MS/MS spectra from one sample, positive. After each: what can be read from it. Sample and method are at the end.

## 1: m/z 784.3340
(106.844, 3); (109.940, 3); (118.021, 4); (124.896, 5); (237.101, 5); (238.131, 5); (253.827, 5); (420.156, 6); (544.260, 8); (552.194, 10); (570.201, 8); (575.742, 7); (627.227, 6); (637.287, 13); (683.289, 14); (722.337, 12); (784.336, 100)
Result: Not annotated. Observed at 2.9 min.

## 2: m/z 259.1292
(56.049, 4) "C3H6N+"; (58.065, 11) "C3H8N+"; (69.033, 8) "C4H5O+ (loss of C7H14N2O4)"; (83.060, 19) "C4H7N2+ (loss of C7H12O5)"; (97.028, 8) "C5H5O2+ (loss of C6H14N2O3)"; (115.087, 100) "C5H11N2O+ (loss of C6H8O4)"; (207.876, 6); (259.130, 13) "C11H19N2O5+ precursor"
Result: Composition C11H19N2O5+; not identified further. Estimated probability 0.91. Observed at 2.9 min.

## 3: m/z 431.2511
(69.070, 6) "C5H9+"; (70.065, 18) "C4H8N+"; (72.081, 68) "C4H10N+"; (84.045, 7) "C4H6NO+"; (86.097, 100) "C5H12N+"; (102.055, 8) "C4H8NO2+"; (183.113, 5) "C9H15N2O2+"; (201.125, 54) "C12H15N3+•"; (203.105, 8); (203.141, 45) "C12H17N3+•"; (215.141, 8); (229.121, 48) "C13H15N3O+•"; (229.158, 6); (342.203, 4) "C16H28N3O5+ (loss of C3H7NO2)"
Result: Likely formula C19H34N4O7 ([M+H]+, ion C19H35N4O7+). Estimated probability 0.98. Observed at 2.9 min.

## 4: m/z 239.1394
(55.934, 13); (72.081, 47) "C4H10N+ (loss of C8H9NO3)"; (89.060, 6); (89.107, 6) "C4H13N2+ (loss of C8H6O3)"; (94.029, 7) "C5H4NO+ (loss of C7H15NO2)"; (151.039, 100) "C8H7O3+ (loss of C4H12N2)"; (171.922, 9); (222.113, 9)
Result: Likely formula C12H18N2O3 ([M+H]+, ion C12H19N2O3+). Estimated probability 0.96. Observed at 2.9 min.
Candidates for C12H18N2O3 [M+H]+, with the chance of each: COc1cc(C(=O)NCCCCN)ccc1O (in silico) (0.21); not listed (0.79)

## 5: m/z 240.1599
(55.054, 22) "C4H7+ (loss of C9H15NO3)"; (57.070, 9) "C4H9+ (loss of C9H13NO3)"; (58.065, 6) "C3H8N+ (loss of C10H14O3)"; (69.070, 5) "C5H9+ (loss of C8H13NO3)"; (70.065, 83) "C4H8N+ (loss of C9H14O3)"; (71.049, 52) "C4H7O+ (loss of C9H15NO2)"; (73.065, 13) "C4H9O+ (loss of C9H13NO2)"; (78.110, 5); (81.070, 4) "C6H9+ (loss of C7H13NO3)"; (83.085, 8) "C6H11+ (loss of C7H11NO3)"; (85.065, 12) "C5H9O+ (loss of C8H13NO2)"; (97.101, 5) "C7H13+ (loss of C6H9NO3)"; (98.060, 66) "C5H8NO+ (loss of C8H14O2)"; (99.044, 100) "C5H7O2+ (loss of C8H15NO)"; (107.085, 18) "C8H11+ (loss of C5H11NO3)"; (108.081, 5) "C7H10N+ (loss of C6H12O3)"; (122.096, 12) "C8H12N+ (loss of C5H10O3)"; (124.112, 20) "C8H14N+ (loss of C5H8O3)"; (125.096, 48) "C8H13O+ (loss of C5H9NO2)"; (142.123, 32) "C8H16NO+ (loss of C5H6O2)"; (150.092, 15) "C9H12NO+ (loss of C4H10O2)"; (162.035, 5)
Result: Composition C13H22NO3+; not identified further. Estimated probability 0.99. Observed at 3.0 min.

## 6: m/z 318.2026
(60.044, 9) "C2H6NO+"; (72.081, 42) "C4H10N+"; (86.096, 11) "C5H12N+"; (87.055, 12) "C3H7N2O+"; (114.091, 12) "C6H12NO+"; (132.102, 5) "C6H14NO2+ (loss of C8H14N2O3)"; (159.113, 100) "C7H15N2O2+ (loss of C7H13NO3)"
Result: Likely formula C14H27N3O5 ([M+H]+, ion C14H28N3O5+). Likely class: Carboxylic acids and derivatives. Estimated probability 1.00. Observed at 3.2 min.
Candidates for C14H27N3O5 [M+H]+, with the chance of each: Ser-Val-Leu, CC(C)CC(NC(=O)C(NC(=O)C(N)CO)C(C)C)C(=O)O (0.15); Ser-Val-Ile, CCC(C)C(NC(=O)C(NC(=O)C(N)CO)C(C)C)C(=O)O (0.12); not listed (0.73)

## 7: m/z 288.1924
(72.081, 100) "C4H10N+"; (86.096, 21) "C5H12N+"; (129.102, 37) "C6H13N2O+ (loss of C7H13NO3)"; (132.102, 7) "C6H14NO2+ (loss of C7H12N2O2)"; (143.118, 6) "C7H15N2O+ (loss of C6H11NO3)"; (189.124, 5) "C8H17N2O3+ (loss of C5H9NO)"
Result: Likely formula C13H25N3O4 ([M+H]+, ion C13H26N3O4+). Likely class: Polypeptides. Estimated probability 0.99. Observed at 3.2 min.
Candidates for C13H25N3O4 [M+H]+, with the chance of each: Val-Gly-Ile, CCC(C)C(NC(=O)CNC(=O)C(N)C(C)C)C(=O)O (0.36); Val-Gly-Leu, CC(C)CC(NC(=O)CNC(=O)C(N)C(C)C)C(=O)O (0.09); not listed (0.55)

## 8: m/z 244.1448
(55.054, 14) "C4H7+ (loss of C10H11N3O)"; (70.065, 12) "C4H8N+ (loss of C10H10N2O)"; (72.081, 7) "C4H10N+ (loss of C10H8N2O)"; (82.065, 27) "C5H8N+ (loss of C9H10N2O)"; (118.065, 42) "C8H8N+ (loss of C6H10N2O)"; (127.087, 17) "C6H11N2O+ (loss of C8H7N)"; (130.065, 5) "C9H8N+ (loss of C5H10N2O)"; (155.061, 6) "C10H7N2+ (loss of C4H11NO)"; (157.076, 29) "C10H9N2+ (loss of C4H9NO)"; (199.123, 6) "C13H15N2+ (loss of CH3NO)"; (209.108, 6) "C14H13N2+ (loss of H2O + NH3)"; (226.134, 100) "C14H16N3+ (loss of H2O)"; (244.145, 12) "C14H18N3O+ precursor"
Result: Likely formula C14H17N3O ([M+H]+, ion C14H18N3O+). Likely class: Indoles and derivatives. Estimated probability 0.91. Observed at 3.3 min.
Candidates for C14H17N3O [M+H]+, with the chance of each: OC(C1=NCCCCN1)c1c[nH]c2ccccc12 (in silico) (0.13); not listed (0.87)

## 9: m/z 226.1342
(55.054, 49) "C4H7+ (loss of C10H9N3)"; (70.065, 28) "C4H8N+ (loss of C10H8N2)"; (82.065, 57) "C5H8N+ (loss of C9H8N2)"; (118.065, 81) "C8H8N+ (loss of C6H8N2)"; (130.065, 13) "C9H8N+ (loss of C5H8N2)"; (134.097, 14) "C9H12N+ (loss of C5H4N2)"; (155.061, 11) "C10H7N2+ (loss of C4H9N)"; (157.076, 33) "C10H9N2+ (loss of C4H7N)"; (209.108, 9); (226.135, 100) "C14H16N3+ precursor"
Result: Composition C14H16N3+; not identified further. Estimated probability 0.97. Observed at 3.3 min.

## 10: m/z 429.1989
(70.029, 9) "C3H4NO+"; (84.044, 19) "C4H6NO+"; (86.096, 49) "C5H12N+"; (88.039, 46) "C3H6NO2+"; (90.055, 25) "C3H8NO2+"; (124.039, 17) "C6H6NO2+"; (129.067, 11) "C5H9N2O2+"; (141.066, 16) "C6H9N2O2+"; (145.062, 7); (159.077, 17) "C6H11N2O3+"; (170.045, 23) "C7H8NO4+"; (187.072, 27) "C7H11N2O4+"; (197.129, 100) "C10H17N2O2+"; (205.082, 61) "C7H13N2O5+"; (225.124, 23) "C11H17N2O3+"; (340.151, 14) "C15H22N3O6+ (loss of C3H7NO2)"
Result: Likely formula C18H28N4O8 ([M+H]+, ion C18H29N4O8+). Likely class: Polypeptides. Estimated probability 0.99. Observed at 3.3 min.

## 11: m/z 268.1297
(119.060, 10) "C7H7N2+ (loss of C5H11NO4)"; (138.055, 38) "C7H8NO2+ (loss of C5H10N2O2)"; (149.071, 10) "C8H9N2O+ (loss of C4H9NO3)"; (152.071, 33) "C8H10NO2+ (loss of C4H8N2O2)"; (153.078, 100) "C8H11NO2+•"; (165.066, 20) "C8H9N2O2+ (loss of C4H9NO2)"; (268.130, 7) "C12H18N3O4+ precursor"
Result: Likely formula C12H17N3O4 ([M+H]+, ion C12H18N3O4+). Estimated probability 0.73. Observed at 3.4 min.

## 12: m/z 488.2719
(69.070, 4) "C5H9+"; (86.096, 83) "C5H12N+"; (141.102, 5) "C7H13N2O+"; (148.060, 10) "C5H10NO4+"; (155.118, 10) "C8H15N2O+"; (183.113, 12) "C9H15N2O2+"; (200.139, 100) "C9H18N3O2+"; (228.134, 29) "C10H18N3O3+"; (261.144, 32) "C11H21N2O5+"; (341.218, 22) "C16H29N4O4+ (loss of C5H9NO4)"
Result: Likely formula C21H37N5O8 ([M+H]+, ion C21H38N5O8+). Estimated probability 1.00. Observed at 3.4 min.

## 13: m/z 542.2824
(112.897, 5); (157.097, 100) "C7H13N2O2+"; (185.092, 34) "C8H13N2O3+"; (189.828, 5); (199.108, 11) "C9H15N2O3+"; (227.103, 20) "C10H15N2O4+"; (243.135, 5); (282.146, 8) "C13H20N3O4+"; (327.912, 5); (358.199, 29); (411.189, 7); (455.249, 11) "C21H35N4O7+ (loss of C3H5NO2)"; (457.804, 5); (542.287, 6) "C24H40N5O9+ precursor"
Result: Likely formula C24H39N5O9 ([M+H]+, ion C24H40N5O9+). Likely class: Polypeptides. Estimated probability 0.98. Observed at 3.4 min.
Candidates for C24H39N5O9 [M+H]+, with the chance of each: CC(C)CC(NC(=O)C(CCC(=O)O)NC(=O)C1CCCN1C(=O)C1CCCN1C(=O)C(N)CO)C(=O)O (in silico) (0.12); CCC(C)C(NC(=O)C(CCC(=O)O)NC(=O)C1CCCN1C(=O)C1CCCN1C(=O)C(N)CO)C(=O)O (in silico) (0.08); not listed (0.80)

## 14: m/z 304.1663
(72.080, 100) "C4H10N+"; (146.060, 17) "C9H8NO+ (loss of C7H14N2O2)"; (159.091, 6) "C10H11N2+ (loss of C6H11NO3)"; (180.889, 5); (188.071, 71) "C11H10NO2+ (loss of C5H12N2O)"; (205.097, 14) "C11H13N2O2+ (loss of C5H9NO)"; (208.883, 12)
Result: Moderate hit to Val-trp, CC(C)C(N)C(=O)NC(Cc1c[nH]c2ccccc12)C(=O)O; C16H21N3O3 as [M+H]+. The formula is firmer than the structure. (Carboxylic acids and derivatives). Observed at 3.5 min.

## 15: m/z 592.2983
(86.096, 11) "C5H12N+"; (120.080, 11) "C8H10N+"; (171.113, 7) "C8H15N2O2+"; (231.098, 100) "C9H15N2O5+"; (233.165, 30) "C14H21N2O+"; (261.160, 12) "C15H21N2O2+"; (332.146, 24) "C13H22N3O7+"; (362.207, 6) "C19H28N3O4+"
Result: Likely formula C28H41N5O9 ([M+H]+, ion C28H42N5O9+). Estimated probability 1.00. Observed at 3.5 min.

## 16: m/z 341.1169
(74.060, 14) "C3H8NO+"; (84.044, 44) "C4H6NO+"; (84.081, 9) "C5H10N+"; (88.039, 5) "C3H6NO2+"; (103.055, 4) "C8H7+"; (120.081, 100) "C8H10N+"; (129.102, 11) "C6H13N2O+"; (148.043, 13) "C5H10NO2S+ (loss of C10H11NO3)"; (166.086, 17) "C9H12NO2+ (loss of C6H9NO3S)"; (176.038, 13) "C6H10NO3S+ (loss of C9H11NO2)"; (231.114, 27); (249.126, 7); (277.119, 10) "C14H17N2O4+ (loss of CH4OS)"
Result: Likely formula C15H20N2O5S ([M+H]+, ion C15H21N2O5S+). Likely class: Carboxylic acids and derivatives. Estimated probability 0.98. Observed at 3.6 min.
Candidates for C15H20N2O5S [M+H]+, with the chance of each: CS(=O)CCC(NC=O)C(=O)NC(Cc1ccccc1)C(=O)O (in silico) (0.21); not listed (0.79)

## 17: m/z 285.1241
(70.065, 100) "C4H8N+"; (114.055, 72) "C5H8NO2+ (loss of C11H9NO)"; (130.065, 36) "C9H8N+ (loss of C7H9NO3)"; (144.081, 36) "C10H10N+ (loss of C6H7NO3)"; (170.060, 54) "C11H8NO+ (loss of C5H9NO2)"; (172.076, 9) "C11H10NO+ (loss of C5H7NO2)"
Result: Composition C16H17N2O3+; not identified further. Likely class: Carboxylic acids and derivatives. Estimated probability 0.99. Observed at 3.6 min.
Candidates for C16H18N2O4 [M+H-H2O]+, with the chance of each: O=C(O)C1CCCN1C(=O)C(O)Cc1c[nH]c2ccccc12 (in silico) (0.13); not listed (0.87)

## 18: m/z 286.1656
(57.033, 11) "C3H5O+"; (69.070, 9) "C5H9+"; (70.065, 15) "C4H8N+"; (71.049, 8) "C4H7O+"; (72.027, 5); (81.070, 7) "C6H9+"; (93.070, 25) "C7H9+ (loss of C7H15NO5)"; (97.065, 17) "C6H9O+ (loss of C8H15NO4)"; (98.060, 100) "C5H8NO+ (loss of C9H16O4)"; (99.044, 27) "C5H7O2+ (loss of C9H17NO3)"; (107.085, 31) "C8H11+ (loss of C6H13NO5)"; (110.097, 9) "C7H12N+ (loss of C7H12O5)"; (111.081, 18) "C7H11O+ (loss of C7H13NO4)"; (114.056, 7) "C5H8NO2+ (loss of C9H16O3)"; (125.096, 20) "C8H13O+ (loss of C6H11NO4)"; (134.051, 4); (135.080, 15) "C9H11O+ (loss of C5H13NO4)"; (152.107, 10) "C9H14NO+ (loss of C5H10O4)"; (153.091, 25) "C9H13O2+ (loss of C5H11NO3)"; (170.117, 8) "C9H16NO2+ (loss of C5H8O3)"; (188.069, 6); (250.146, 5); (268.155, 23) "C14H22NO4+ (loss of H2O)"
Result: Composition C14H24NO5+; not identified further. Estimated probability 0.98. Observed at 3.7 min.

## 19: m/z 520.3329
(72.081, 21); (86.096, 20); (87.044, 9) "C4H7O2+"; (89.060, 100) "C4H9O2+"; (133.086, 51) "C6H13O3+"; (159.092, 4); (177.112, 9) "C8H17O4+"; (185.165, 13); (186.169, 5)
Result: Composition C22H50NO12+; not identified further. Likely class: Organooxygen compounds. Estimated probability 0.98. Observed at 4.0 min.

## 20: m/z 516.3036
(72.081, 29) "C4H10N+"; (84.044, 8) "C4H6NO+"; (86.096, 9) "C5H12N+"; (102.055, 16) "C4H8NO2+"; (129.102, 100) "C6H13N2O+"; (132.102, 11) "C6H14NO2+"; (157.097, 51) "C7H13N2O2+"; (183.113, 16) "C9H15N2O2+"; (201.124, 19) "C9H17N2O3+"; (229.119, 6) "C10H17N2O4+"; (231.172, 11); (286.141, 30) "C14H22O6+•"; (357.216, 5) "C21H29N2O3+ (loss of C2H13N3O5)"; (385.211, 8)
Result: Likely formula C23H41N5O8 ([M+H]+, ion C23H42N5O8+). Likely class: Carboxylic acids and derivatives. Estimated probability 0.99. Observed at 4.1 min.

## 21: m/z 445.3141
(70.065, 12) "C4H8N+"; (72.081, 8) "C4H10N+"; (82.065, 5) "C5H8N+"; (84.081, 4) "C5H10N+"; (86.096, 100) "C5H12N+"; (98.084, 5); (99.092, 67) "C5H11N2+"; (100.076, 13) "C5H10NO+"; (110.071, 10) "C5H8N3+"; (128.107, 6) "C7H14NO+"; (129.102, 4) "C6H13N2O+"; (136.076, 32) "C8H10NO+"; (137.079, 9); (141.113, 11) "C6H13N4+"; (142.098, 13) "C6H12N3O+"; (195.149, 9) "C11H19N2O+"; (212.176, 14) "C11H22N3O+"; (235.145, 6); (237.172, 6) "C12H21N4O+"; (367.272, 14); (409.294, 24); (427.305, 30); (445.316, 5) "C20H41N6O5+ precursor"
Result: Likely formula C20H40N6O5 ([M+H]+, ion C20H41N6O5+). Likely class: Carboxylic acids and derivatives. Estimated probability 0.96. Observed at 4.1 min.

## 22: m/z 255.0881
(84.055, 8) "C3H6N3+ (loss of C10H5NO2)"; (110.035, 23) "C4H4N3O+ (loss of C9H7NO)"; (128.046, 100) "C4H6N3O2+ (loss of C9H5N)"; (144.044, 26) "C9H6NO+ (loss of C4H5N3O)"
Result: Composition C13H11N4O2+; not identified further. Likely class: Indoles and derivatives. Estimated probability 0.99. Observed at 4.1 min.

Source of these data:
Organism or sample type: Burkholderia
Mass spectrometer: Orbitrap ID-X
Study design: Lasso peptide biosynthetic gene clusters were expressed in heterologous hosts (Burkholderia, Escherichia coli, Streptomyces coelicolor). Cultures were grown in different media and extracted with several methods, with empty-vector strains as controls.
Method: Orbitrap ID-X LC-MS/MS
Extract: methanol pellet extraction
Dataset: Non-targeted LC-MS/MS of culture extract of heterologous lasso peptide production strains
